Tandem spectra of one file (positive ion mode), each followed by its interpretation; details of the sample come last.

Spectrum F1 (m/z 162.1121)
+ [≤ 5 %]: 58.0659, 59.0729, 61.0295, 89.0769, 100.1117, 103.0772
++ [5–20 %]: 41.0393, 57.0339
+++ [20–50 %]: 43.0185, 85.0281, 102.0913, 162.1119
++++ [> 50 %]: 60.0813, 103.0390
The ion is C7H16NO3+. RT = 1159 s.
Fragment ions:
- 41.0393 C3H5+ (loss of C4H11NO3)
- 43.0185 C2H3O+ (loss of C5H13NO2)
- 57.0339 C3H5O+ (loss of C4H11NO2)
- 60.0813 C3H10N+ (loss of C4H6O3)
- 85.0281 C4H5O2+ (loss of C3H11NO)
- 102.0913 C5H12NO+ (loss of C2H4O2)
- 103.0390 C4H7O3+ (loss of C3H9N)
- 162.1119 C7H16NO3+ precursor

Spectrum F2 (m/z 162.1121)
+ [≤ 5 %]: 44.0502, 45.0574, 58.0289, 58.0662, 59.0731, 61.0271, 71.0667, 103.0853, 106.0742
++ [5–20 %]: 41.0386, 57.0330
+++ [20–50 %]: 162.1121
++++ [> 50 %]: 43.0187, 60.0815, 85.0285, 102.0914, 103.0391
The ion is C7H16NO3+. RT = 1123 s.
Fragment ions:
- 41.0386 C3H5+ (loss of C4H11NO3)
- 43.0187 C2H3O+ (loss of C5H13NO2)
- 57.0330 C3H5O+ (loss of C4H11NO2)
- 60.0815 C3H10N+ (loss of C4H6O3)
- 85.0285 C4H5O2+ (loss of C3H11NO)
- 102.0914 C5H12NO+ (loss of C2H4O2)
- 103.0391 C4H7O3+ (loss of C3H9N)
- 162.1121 C7H16NO3+ precursor

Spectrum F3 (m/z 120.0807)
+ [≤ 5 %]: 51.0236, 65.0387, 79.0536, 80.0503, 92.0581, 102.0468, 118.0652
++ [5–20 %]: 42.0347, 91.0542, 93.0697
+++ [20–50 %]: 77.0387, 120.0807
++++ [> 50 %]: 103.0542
The ion is C8H10N+. RT = 1152 s.
Fragment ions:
- 42.0347 C2H4N+ (loss of C6H6)
- 77.0387 C6H5+ (loss of C2H5N)
- 91.0542 C7H7+ (loss of CH3N)
- 93.0697 C7H9+ (loss of HCN)
- 103.0542 C8H7+ (loss of NH3)
- 120.0807 C8H10N+ precursor

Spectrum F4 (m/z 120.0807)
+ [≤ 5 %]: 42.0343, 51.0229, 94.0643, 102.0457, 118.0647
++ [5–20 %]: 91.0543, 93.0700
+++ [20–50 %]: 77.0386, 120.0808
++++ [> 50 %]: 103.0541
The ion is C8H10N+. RT = 1119 s.
Fragment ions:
- 77.0386 C6H5+ (loss of C2H5N)
- 91.0543 C7H7+ (loss of CH3N)
- 93.0700 C7H9+ (loss of HCN)
- 103.0541 C8H7+ (loss of NH3)
- 120.0808 C8H10N+ precursor

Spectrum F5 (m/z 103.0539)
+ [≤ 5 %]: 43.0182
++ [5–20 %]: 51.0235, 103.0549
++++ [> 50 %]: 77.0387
The ion is C8H7+. RT = 1153 s.
Fragment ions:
- 51.0235 C4H3+ (loss of C4H4)
- 77.0387 C6H5+ (loss of C2H2)
- 103.0549 C8H7+ precursor

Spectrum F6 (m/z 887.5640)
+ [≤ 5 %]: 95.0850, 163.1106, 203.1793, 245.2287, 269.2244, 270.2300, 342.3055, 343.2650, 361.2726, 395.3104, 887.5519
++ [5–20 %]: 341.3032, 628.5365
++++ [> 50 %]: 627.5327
Likely formula C47H83O13P ([M+H]+, ion C47H84O13P+). RT = 1115 s.
Fragment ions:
- 269.2244 C20H29+
- 341.3032 C21H41O3+
- 627.5327 C41H71O4+

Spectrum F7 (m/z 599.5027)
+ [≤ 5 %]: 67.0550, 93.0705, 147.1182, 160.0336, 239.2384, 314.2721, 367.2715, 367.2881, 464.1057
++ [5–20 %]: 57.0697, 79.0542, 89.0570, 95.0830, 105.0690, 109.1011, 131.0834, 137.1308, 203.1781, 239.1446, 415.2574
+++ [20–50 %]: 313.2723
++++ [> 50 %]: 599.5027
The ion is C39H67O4+. Likely class: Glycerolipids. RT = 1128 s.
Fragment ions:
- 57.0697 C4H9+
- 67.0550 C5H7+
- 79.0542 C6H7+
- 93.0705 C7H9+
- 105.0690 C8H9+
- 109.1011 C8H13+
- 203.1781 C15H23+
- 313.2723 C19H37O3+
- 599.5027 C39H67O4+ precursor

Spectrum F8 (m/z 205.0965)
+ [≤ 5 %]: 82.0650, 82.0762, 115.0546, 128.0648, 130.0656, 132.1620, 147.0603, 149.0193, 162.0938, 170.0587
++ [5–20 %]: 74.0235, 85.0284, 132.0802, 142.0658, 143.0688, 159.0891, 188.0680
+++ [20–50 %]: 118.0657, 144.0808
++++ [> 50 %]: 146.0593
C11H12N2O2, seen as [M+H]+. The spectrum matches Tryptophan, NC(Cc1c[nH]c2ccccc12)C(=O)O (MSI level 2). RT = 1137 s.
Fragment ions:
- 74.0235 C2H4NO2+ (loss of C9H9N)
- 115.0546 C9H7+ (loss of C2H6N2O2)
- 118.0657 C8H8N+ (*c1c[nH]c2ccccc12)
- 130.0656 C9H8N+ indolylmethyl (quinolinium)
- 132.0802 C9H10N+ (*Cc1c[nH]c2ccccc12)
- 142.0658 C10H8N+ (loss of CH5NO2)
- 144.0808 C10H10N+ (loss of CH3NO2)
- 146.0593 C9H8NO+ (loss of C2H5NO)

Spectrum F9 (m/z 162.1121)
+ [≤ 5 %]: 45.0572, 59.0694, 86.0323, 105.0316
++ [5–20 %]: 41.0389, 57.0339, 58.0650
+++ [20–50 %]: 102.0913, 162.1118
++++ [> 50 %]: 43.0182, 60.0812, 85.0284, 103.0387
The ion is C7H16NO3+. Likely class: Organonitrogen compounds. RT = 1157 s.
Fragment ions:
- 41.0389 C3H5+ (loss of C4H11NO3)
- 43.0182 C2H3O+ (loss of C5H13NO2)
- 57.0339 C3H5O+ (loss of C4H11NO2)
- 58.0650 C3H8N+ (loss of C4H8O3)
- 60.0812 C3H10N+ (loss of C4H6O3)
- 85.0284 C4H5O2+ (loss of C3H11NO)
- 102.0913 C5H12NO+ (loss of C2H4O2)
- 103.0387 C4H7O3+ (loss of C3H9N)
- 162.1118 C7H16NO3+ precursor

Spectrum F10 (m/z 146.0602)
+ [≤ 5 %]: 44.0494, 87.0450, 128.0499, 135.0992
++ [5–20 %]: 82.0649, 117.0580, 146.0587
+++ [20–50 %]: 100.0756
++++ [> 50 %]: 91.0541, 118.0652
The ion is C9H8NO+. RT = 1121 s.
Fragment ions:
- 91.0541 C7H7+ (loss of C2HNO)
- 117.0580 C8H7N+•
- 118.0652 C8H8N+ (loss of CO)
- 146.0587 C9H8NO+ precursor

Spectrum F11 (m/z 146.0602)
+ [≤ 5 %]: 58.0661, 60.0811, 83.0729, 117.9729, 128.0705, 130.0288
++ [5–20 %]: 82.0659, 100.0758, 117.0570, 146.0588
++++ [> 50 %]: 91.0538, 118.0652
The ion is C9H8NO+. RT = 1158 s.
Fragment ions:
- 91.0538 C7H7+ (loss of C2HNO)
- 117.0570 C8H7N+•
- 118.0652 C8H8N+ (loss of CO)
- 146.0588 C9H8NO+ precursor

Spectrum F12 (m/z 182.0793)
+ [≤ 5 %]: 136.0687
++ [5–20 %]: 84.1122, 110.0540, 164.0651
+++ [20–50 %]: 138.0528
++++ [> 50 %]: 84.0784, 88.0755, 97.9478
No confident match or formula. RT = 1150 s

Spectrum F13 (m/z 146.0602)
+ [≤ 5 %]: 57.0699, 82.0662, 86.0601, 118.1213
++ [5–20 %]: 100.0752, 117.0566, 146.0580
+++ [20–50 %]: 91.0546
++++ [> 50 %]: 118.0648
The ion is C9H8NO+. RT = 1117 s.
Fragment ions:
- 91.0546 C7H7+ (loss of C2HNO)
- 117.0566 C8H7N+•
- 118.0648 C8H8N+ (loss of CO)

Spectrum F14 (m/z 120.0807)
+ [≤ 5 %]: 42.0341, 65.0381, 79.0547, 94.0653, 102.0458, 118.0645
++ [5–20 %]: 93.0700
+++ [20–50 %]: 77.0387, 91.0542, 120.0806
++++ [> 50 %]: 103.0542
The ion is C8H10N+. RT = 1154 s.
Fragment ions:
- 77.0387 C6H5+ (loss of C2H5N)
- 91.0542 C7H7+ (loss of CH3N)
- 93.0700 C7H9+ (loss of HCN)
- 103.0542 C8H7+ (loss of NH3)
- 120.0806 C8H10N+ precursor

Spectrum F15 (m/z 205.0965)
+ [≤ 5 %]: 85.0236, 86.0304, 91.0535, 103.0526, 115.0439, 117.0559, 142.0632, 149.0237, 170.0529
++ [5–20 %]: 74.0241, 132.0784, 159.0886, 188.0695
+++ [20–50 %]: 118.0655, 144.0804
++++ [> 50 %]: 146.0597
[M+H]+, C11H12N2O2, NC(Cc1c[nH]c2ccccc12)C(=O)O, Tryptophan [level 2]. RT = 1171 s.
Fragment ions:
- 74.0241 C2H4NO2+ (loss of C9H9N)
- 91.0535 C7H7+ (loss of C4H6N2O2)
- 118.0655 C8H8N+ (*c1c[nH]c2ccccc12)
- 144.0804 C10H10N+ (loss of CH3NO2)
- 146.0597 C9H8NO+ (loss of C2H5NO)
- 188.0695 C11H10NO2+ (loss of NH3)

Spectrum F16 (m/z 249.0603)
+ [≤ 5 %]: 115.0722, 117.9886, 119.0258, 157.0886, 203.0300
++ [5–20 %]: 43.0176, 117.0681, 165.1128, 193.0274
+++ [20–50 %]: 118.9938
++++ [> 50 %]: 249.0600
Unassigned. RT = 1170 s

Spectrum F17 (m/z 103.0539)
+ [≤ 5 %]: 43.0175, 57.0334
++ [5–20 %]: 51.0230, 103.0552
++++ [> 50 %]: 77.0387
The ion is C8H7+. RT = 1118 s.
Fragment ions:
- 51.0230 C4H3+ (loss of C4H4)
- 77.0387 C6H5+ (loss of C2H2)
- 103.0552 C8H7+ precursor

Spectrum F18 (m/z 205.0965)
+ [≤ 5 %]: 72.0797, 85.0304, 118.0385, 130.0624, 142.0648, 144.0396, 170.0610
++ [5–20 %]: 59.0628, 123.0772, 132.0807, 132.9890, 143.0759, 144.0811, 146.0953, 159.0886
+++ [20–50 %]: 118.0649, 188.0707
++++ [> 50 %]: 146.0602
Tryptophan, C11H12N2O2, [M+H]+, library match (level 2). SMILES c1cccc2c(CC(N)C(=O)O)c[nH]c12 A positional isomer or stereoisomer could give the same spectrum. RT = 1100 s.
Fragment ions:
- 118.0649 C8H8N+ (*c1c[nH]c2ccccc12)
- 132.0807 C9H10N+ (*Cc1c[nH]c2ccccc12)
- 142.0648 C10H8N+ (loss of CH5NO2)
- 144.0811 C10H10N+ (loss of CH3NO2)
- 146.0602 C9H8NO+ (loss of C2H5NO)
- 170.0610 C11H8NO+ (loss of H2O + NH3)
- 188.0707 C11H10NO2+ (loss of NH3)

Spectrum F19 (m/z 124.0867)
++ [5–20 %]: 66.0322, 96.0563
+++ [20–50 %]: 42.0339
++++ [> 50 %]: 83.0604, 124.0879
The ion is C6H10N3+. RT = 1125 s.
Fragment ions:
- 42.0339 C2H4N+ (loss of C4H6N2)
- 83.0604 C4H7N2+ (loss of C2H3N)
- 96.0563 C4H6N3+ (loss of C2H4)
- 124.0879 C6H10N3+ precursor

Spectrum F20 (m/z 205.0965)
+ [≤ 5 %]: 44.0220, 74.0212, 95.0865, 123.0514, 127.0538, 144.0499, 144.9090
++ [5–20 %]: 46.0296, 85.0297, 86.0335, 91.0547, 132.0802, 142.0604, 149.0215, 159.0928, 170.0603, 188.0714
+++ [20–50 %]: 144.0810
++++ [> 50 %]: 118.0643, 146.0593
Neutral formula C11H12N2O2 ([M+H]+); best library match Tryptophan, SMILES NC(Cc1c[nH]c2ccccc12)C(=O)O. RT = 1135 s.
Fragment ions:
- 118.0643 C8H8N+ (*c1c[nH]c2ccccc12)
- 132.0802 C9H10N+ (*Cc1c[nH]c2ccccc12)
- 144.0810 C10H10N+ (loss of CH3NO2)
- 146.0593 C9H8NO+ (loss of C2H5NO)
- 170.0603 C11H8NO+ (loss of H2O + NH3)
- 188.0714 C11H10NO2+ (loss of NH3)

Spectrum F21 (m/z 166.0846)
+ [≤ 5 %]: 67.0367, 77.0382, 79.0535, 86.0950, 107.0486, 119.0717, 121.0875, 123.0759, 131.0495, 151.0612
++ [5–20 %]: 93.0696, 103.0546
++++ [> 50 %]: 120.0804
C9H11NO2, seen as [M+H]+; assigned to Phenylalanine, NC(Cc1ccccc1)C(=O)O. RT = 1144 s.
Structure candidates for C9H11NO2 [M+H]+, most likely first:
- 0.94 Phenylalanine, NC(Cc1ccccc1)C(=O)O
- 0.06 other
Fragment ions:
- 93.0696 C7H9+ (*Cc1ccccc1)
- 103.0546 C8H7+ (loss of CH5NO2)
- 120.0804 C8H10N+ phenylalanine immonium

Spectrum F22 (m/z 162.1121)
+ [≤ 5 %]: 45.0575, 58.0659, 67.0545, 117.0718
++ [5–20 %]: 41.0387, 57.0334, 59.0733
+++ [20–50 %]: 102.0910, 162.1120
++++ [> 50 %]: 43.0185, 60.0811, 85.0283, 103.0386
The ion is C7H16NO3+. Likely class: Organonitrogen compounds. RT = 1126 s.
Fragment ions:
- 41.0387 C3H5+ (loss of C4H11NO3)
- 43.0185 C2H3O+ (loss of C5H13NO2)
- 57.0334 C3H5O+ (loss of C4H11NO2)
- 60.0811 C3H10N+ (loss of C4H6O3)
- 85.0283 C4H5O2+ (loss of C3H11NO)
- 102.0910 C5H12NO+ (loss of C2H4O2)
- 103.0386 C4H7O3+ (loss of C3H9N)
- 162.1120 C7H16NO3+ precursor

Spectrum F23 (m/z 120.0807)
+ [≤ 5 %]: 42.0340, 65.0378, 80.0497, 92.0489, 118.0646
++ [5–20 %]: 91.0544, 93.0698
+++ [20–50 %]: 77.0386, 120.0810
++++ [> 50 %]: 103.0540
The ion is C8H10N+. RT = 1121 s.
Fragment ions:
- 77.0386 C6H5+ (loss of C2H5N)
- 91.0544 C7H7+ (loss of CH3N)
- 93.0698 C7H9+ (loss of HCN)
- 103.0540 C8H7+ (loss of NH3)
- 120.0810 C8H10N+ precursor

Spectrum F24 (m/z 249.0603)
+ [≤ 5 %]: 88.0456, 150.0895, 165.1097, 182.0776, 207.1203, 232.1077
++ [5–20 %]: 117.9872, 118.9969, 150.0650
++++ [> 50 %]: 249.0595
Unknown. RT = 1098 s

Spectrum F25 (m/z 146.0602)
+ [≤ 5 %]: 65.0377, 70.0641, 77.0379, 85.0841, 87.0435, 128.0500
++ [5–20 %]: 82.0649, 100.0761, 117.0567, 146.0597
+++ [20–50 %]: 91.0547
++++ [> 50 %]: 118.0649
The ion is C9H8NO+. RT = 1154 s.
Fragment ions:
- 91.0547 C7H7+ (loss of C2HNO)
- 117.0567 C8H7N+•
- 118.0649 C8H8N+ (loss of CO)
- 146.0597 C9H8NO+ precursor

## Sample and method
Sample origin: Homo sapiens
MS platform: 6545 Q-TOF LC/MS
Run details: dose: 20 uL injection
Title: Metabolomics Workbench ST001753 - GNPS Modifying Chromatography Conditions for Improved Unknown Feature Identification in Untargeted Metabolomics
Keywords: GNPS
Accession: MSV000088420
